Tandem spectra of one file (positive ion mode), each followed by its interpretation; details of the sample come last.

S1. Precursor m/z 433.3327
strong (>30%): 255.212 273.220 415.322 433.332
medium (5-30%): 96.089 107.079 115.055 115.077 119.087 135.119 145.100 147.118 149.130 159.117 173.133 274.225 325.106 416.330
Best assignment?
Composition C27H45O4+; not identified further. RT 313 s.
Candidates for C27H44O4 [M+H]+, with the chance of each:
CC1COC(C2(O)OC3CC4C5CCC6CC(O)CCC6(C)C5CCC4(C)C3C2C)C1, p=0.20
CC1COC2(OC3CC4C5CCC6CC(O)CCC6(C)C5CCC4(C)C3C2C)C1CO, p=0.12
CC1COC2(OC3CC4C5CCC6CC(O)CCC6(C)C5CCC4(C)C3C2C)C(O)C1, p=0.07
Barbourgenin, CC1C2C(CC3C4CCC5CC(O)CCC5(C)C4CCC32C)OC12CCC(CO)CO2, p=0.05
CC(CO)CC1OC2CC3C4CCC5CC(O)CCC5(C)C4CCC3(C)C2C(C)C1=O, p=0.04
not listed, p=0.52
Fragment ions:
433.332 C27H45O4+ precursor
416.330 C27H44O3+•
415.322 C27H43O3+ (H2O lost)
273.220 C19H29O+
255.212 C19H27+
173.133 C13H17+
159.117 C12H15+
147.118 C11H15+
119.087 C9H11+
115.055 C9H7+

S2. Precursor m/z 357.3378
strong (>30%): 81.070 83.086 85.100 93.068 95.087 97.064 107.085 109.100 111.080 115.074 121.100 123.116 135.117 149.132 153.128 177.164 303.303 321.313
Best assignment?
Ion formula probably C22H45O3+. Class: Fatty Acyls. RT 411 s.
Candidates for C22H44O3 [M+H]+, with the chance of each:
9-hydroxydocosanoic acid, CCCCCCCCCCCCCC(O)CCCCCCCC(=O)O, p=0.15
10-hydroxydocosanoic acid, CCCCCCCCCCCCC(O)CCCCCCCCC(=O)O, p=0.07
16-hydroxydocosanoic acid, CCCCCCC(O)CCCCCCCCCCCCCCC(=O)O, p=0.06
15-hydroxydocosanoic acid, CCCCCCCC(O)CCCCCCCCCCCCCC(=O)O, p=0.05
not listed, p=0.67
Fragment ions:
303.303 C22H39+ (3 H2O lost)
177.164 C13H21+
153.128 C10H17O+
149.132 C11H17+
135.117 C10H15+
123.116 C9H15+
111.080 C7H11O+
109.100 C8H13+
107.085 C8H11+
97.064 C6H9O+
85.100 C6H13+
83.086 C6H11+
81.070 C6H9+

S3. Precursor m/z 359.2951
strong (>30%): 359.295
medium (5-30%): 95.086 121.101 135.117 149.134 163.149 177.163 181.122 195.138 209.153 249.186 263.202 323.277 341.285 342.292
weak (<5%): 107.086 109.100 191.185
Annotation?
Composition C24H39O2+; not identified further. RT 311 s.
Fragment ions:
359.295 C24H39O2+ precursor
342.292 C24H38O+•
341.285 C24H37O+ (H2O lost)
263.202 C17H27O2+ (C7H12 lost)
249.186 C16H25O2+
209.153 C13H21O2+
195.138 C12H19O2+
181.122 C11H17O2+
177.163 C13H21+
163.149 C12H19+
135.117 C10H15+
121.101 C9H13+
107.086 C8H11+
95.086 C7H11+

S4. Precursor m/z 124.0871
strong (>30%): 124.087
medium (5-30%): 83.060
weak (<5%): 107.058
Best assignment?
Composition C6H10N3+; not identified further. RT 524 s.
Fragment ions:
124.087 C6H10N3+ precursor
83.060 C4H7N2+ (C2H3N lost)

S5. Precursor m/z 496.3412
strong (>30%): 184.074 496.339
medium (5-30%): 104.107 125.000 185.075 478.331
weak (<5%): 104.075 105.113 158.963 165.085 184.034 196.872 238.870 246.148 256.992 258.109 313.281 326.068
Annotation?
lysophosphatidylcholine; LPC 16:0; C24H50NO7P; [M+H]+. RT 286 s.
Fragment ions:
496.339 C24H51NO7P+ precursor
478.331 C24H49NO6P+ (H2O lost)
184.074 C5H15NO4P+
125.000 C2H6O4P+
104.107 C5H14NO+

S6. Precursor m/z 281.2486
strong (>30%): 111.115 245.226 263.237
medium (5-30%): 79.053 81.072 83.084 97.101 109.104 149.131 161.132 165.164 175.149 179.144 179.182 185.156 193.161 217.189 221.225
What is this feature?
Composition C18H33O2+; not identified further. RT 300 s.
Fragment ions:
263.237 C18H31O+ (H2O lost)
245.226 C18H29+ (2 H2O lost)
221.225 C16H29+ (C2H4O2 lost)
179.144 C12H19O+
165.164 C12H21+
97.101 C7H13+
79.053 C6H7+

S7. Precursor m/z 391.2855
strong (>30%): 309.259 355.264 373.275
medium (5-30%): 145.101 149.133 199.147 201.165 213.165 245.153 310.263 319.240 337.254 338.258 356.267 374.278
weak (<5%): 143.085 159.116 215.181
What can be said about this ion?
C24H38O4, [M+H]+: 12-Ketolithocholic acid or an isomer (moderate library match). CC(CCC(=O)O)C1CCC2C3CCC4CC(O)CCC4(C)C3CC(=O)C12C. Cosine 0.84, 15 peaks. RT 232 s.
Fragment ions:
373.275 C24H37O3+ (H2O lost)
355.264 C24H35O2+ (2 H2O lost)
337.254 C24H33O+ (3 H2O lost)
309.259 C23H33+ (CH6O4 lost)
245.153 C16H21O2+
215.181 C16H23+
213.165 C16H21+
201.165 C15H21+
199.147 C15H19+
149.133 C11H17+
145.101 C11H13+

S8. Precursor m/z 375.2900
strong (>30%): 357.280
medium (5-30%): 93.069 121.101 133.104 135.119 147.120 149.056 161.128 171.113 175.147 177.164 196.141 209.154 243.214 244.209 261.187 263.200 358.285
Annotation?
Composition C24H39O3+; not identified further. RT 227 s.
Fragment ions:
357.280 C24H37O2+ (H2O lost)
263.200 C17H27O2+
261.187 C17H25O2+
209.154 C13H21O2+
177.164 C13H21+
175.147 C13H19+
121.101 C9H13+

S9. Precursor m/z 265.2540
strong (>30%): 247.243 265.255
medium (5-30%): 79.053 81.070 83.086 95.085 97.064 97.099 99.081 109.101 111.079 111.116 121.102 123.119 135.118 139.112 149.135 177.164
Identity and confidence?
Composition C18H33O+; not identified further. RT 326 s.
Fragment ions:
265.255 C18H33O+ precursor
247.243 C18H31+ (H2O lost)
177.164 C13H21+ (C5H12O lost)
139.112 C9H15O+
135.118 C10H15+
121.102 C9H13+
111.116 C8H15+
109.101 C8H13+
99.081 C6H11O+
95.085 C7H11+
83.086 C6H11+
81.070 C6H9+

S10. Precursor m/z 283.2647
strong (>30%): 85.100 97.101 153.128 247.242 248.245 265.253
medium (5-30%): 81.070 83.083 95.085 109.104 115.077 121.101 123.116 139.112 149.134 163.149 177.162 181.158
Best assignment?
Composition C18H35O2+; not identified further. RT 324 s.
Fragment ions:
265.253 C18H33O+ (H2O lost)
247.242 C18H31+ (2 H2O lost)
181.158 C12H21O+
153.128 C10H17O+
139.112 C9H15O+
123.116 C9H15+
121.101 C9H13+
97.101 C7H13+
95.085 C7H11+
85.100 C6H13+
81.070 C6H9+

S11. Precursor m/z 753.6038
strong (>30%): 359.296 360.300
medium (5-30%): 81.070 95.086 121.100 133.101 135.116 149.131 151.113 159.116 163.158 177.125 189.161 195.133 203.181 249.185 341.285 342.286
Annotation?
Composition C48H81O6+; not identified further. RT 310 s.
Fragment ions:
359.296 C24H39O2+
341.285 C24H37O+
249.185 C16H25O2+
203.181 C15H23+
159.116 C12H15+
151.113 C10H15O+
135.116 C10H15+
133.101 C10H13+
95.086 C7H11+
81.070 C6H9+

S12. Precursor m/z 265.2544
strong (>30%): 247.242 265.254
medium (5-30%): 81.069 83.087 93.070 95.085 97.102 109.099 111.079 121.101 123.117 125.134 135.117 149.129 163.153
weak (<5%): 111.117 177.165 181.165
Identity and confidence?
Composition C18H33O+; not identified further. RT 325 s.
Fragment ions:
265.254 C18H33O+ precursor
247.242 C18H31+ (H2O lost)
177.165 C13H21+ (C5H12O lost)
135.117 C10H15+
125.134 C9H17+
123.117 C9H15+
121.101 C9H13+
111.117 C8H15+
97.102 C7H13+
95.085 C7H11+
93.070 C7H9+
83.087 C6H11+
81.069 C6H9+

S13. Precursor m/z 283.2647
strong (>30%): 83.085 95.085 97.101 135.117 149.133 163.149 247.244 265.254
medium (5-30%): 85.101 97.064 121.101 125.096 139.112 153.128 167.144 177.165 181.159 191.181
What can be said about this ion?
Composition C18H35O2+; not identified further. RT 325 s.
Fragment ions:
265.254 C18H33O+ (H2O lost)
247.244 C18H31+ (2 H2O lost)
181.159 C12H21O+
167.144 C11H19O+
153.128 C10H17O+
149.133 C11H17+
139.112 C9H15O+
135.117 C10H15+
125.096 C8H13O+
121.101 C9H13+
97.101 C7H13+
97.064 C6H9O+
95.085 C7H11+
85.101 C6H13+
83.085 C6H11+

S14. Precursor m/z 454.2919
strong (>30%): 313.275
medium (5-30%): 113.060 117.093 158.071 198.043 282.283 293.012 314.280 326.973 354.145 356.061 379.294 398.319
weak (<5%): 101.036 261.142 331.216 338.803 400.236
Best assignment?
LPE 16:0, C21H44NO7P, [M+H]+; lysophosphatidylethanolamine by its class-specific fragments. RT 275 s.
Fragment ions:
313.275 C19H37O3+
198.043 C9H11O3P+•
113.060 C6H9O2+

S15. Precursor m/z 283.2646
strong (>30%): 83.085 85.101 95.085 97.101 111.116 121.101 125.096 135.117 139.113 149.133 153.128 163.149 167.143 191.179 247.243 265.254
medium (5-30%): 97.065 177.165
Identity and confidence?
Composition C18H35O2+; not identified further. RT 324 s.
Fragment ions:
265.254 C18H33O+ (H2O lost)
247.243 C18H31+ (2 H2O lost)
167.143 C11H19O+
153.128 C10H17O+
149.133 C11H17+
139.113 C9H15O+
135.117 C10H15+
125.096 C8H13O+
121.101 C9H13+
111.116 C8H15+
97.101 C7H13+
97.065 C6H9O+
95.085 C7H11+
85.101 C6H13+
83.085 C6H11+

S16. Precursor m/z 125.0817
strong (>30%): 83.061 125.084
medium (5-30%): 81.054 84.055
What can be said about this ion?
Composition C5H9N4+; not identified further. RT 600 s.
Fragment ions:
84.055 C3H6N3+ (C2H3N lost)
83.061 C4H7N2+ (CH2N2 lost)

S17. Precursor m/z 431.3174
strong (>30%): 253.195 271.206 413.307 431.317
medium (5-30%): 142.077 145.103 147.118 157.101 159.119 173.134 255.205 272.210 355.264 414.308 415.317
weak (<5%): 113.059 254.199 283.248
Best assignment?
Ion C27H43O4+, likely [M+H]+ of C27H42O4; structure open. RT 297 s.
Fragment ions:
431.317 C27H43O4+ precursor
413.307 C27H41O3+ (H2O lost)
355.264 C24H35O2+ (C3H8O2 lost)
271.206 C19H27O+
253.195 C19H25+
173.134 C13H17+
157.101 C12H13+
113.059 C6H9O2+

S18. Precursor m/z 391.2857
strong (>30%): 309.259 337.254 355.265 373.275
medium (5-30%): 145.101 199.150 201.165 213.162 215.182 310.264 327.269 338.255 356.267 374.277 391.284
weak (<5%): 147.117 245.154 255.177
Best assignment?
12-Ketolithocholic acid, C24H38O4, [M+H]+, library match (level 2). SMILES CC(CCC(=O)O)C1CCC2C3CCC4CC(O)CCC4(C)C3CC(=O)C12C. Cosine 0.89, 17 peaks. RT 233 s.
Fragment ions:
391.284 C24H39O4+ precursor
373.275 C24H37O3+ (H2O lost)
355.265 C24H35O2+ (2 H2O lost)
337.254 C24H33O+ (3 H2O lost)
327.269 C23H35O+ (CH2O2 + H2O lost)
309.259 C23H33+ (CH6O4 lost)
245.154 C16H21O2+
201.165 C15H21+
145.101 C11H13+

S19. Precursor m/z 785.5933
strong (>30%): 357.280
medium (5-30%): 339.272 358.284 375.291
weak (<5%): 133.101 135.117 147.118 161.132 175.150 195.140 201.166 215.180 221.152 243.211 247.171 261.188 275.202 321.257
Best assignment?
Composition C48H81O8+; not identified further. RT 252 s.
Fragment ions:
375.291 C24H39O3+
357.280 C24H37O2+
247.171 C16H23O2+
161.132 C12H17+

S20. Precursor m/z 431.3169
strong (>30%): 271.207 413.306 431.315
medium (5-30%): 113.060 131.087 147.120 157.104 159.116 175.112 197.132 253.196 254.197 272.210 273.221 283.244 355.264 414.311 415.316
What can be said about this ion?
Composition C27H43O4+; not identified further. RT 296 s.
Fragment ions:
431.315 C27H43O4+ precursor
413.306 C27H41O3+ (H2O lost)
355.264 C24H35O2+ (C3H8O2 lost)
283.244 C21H31+
273.221 C19H29O+
271.207 C19H27O+
253.196 C19H25+
197.132 C15H17+
175.112 C12H15O+
159.116 C12H15+
131.087 C10H11+
113.060 C6H9O2+

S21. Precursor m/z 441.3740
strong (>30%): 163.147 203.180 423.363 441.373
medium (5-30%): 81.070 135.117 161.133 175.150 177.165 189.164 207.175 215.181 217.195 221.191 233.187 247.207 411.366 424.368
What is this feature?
Composition C30H49O2+; not identified further. RT 335 s.
Fragment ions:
441.373 C30H49O2+ precursor
423.363 C30H47O+ (H2O lost)
247.207 C17H27O+
221.191 C15H25O+
217.195 C16H25+
215.181 C16H23+
207.175 C14H23O+
203.180 C15H23+
189.164 C14H21+
177.165 C13H21+
161.133 C12H17+
135.117 C10H15+
81.070 C6H9+
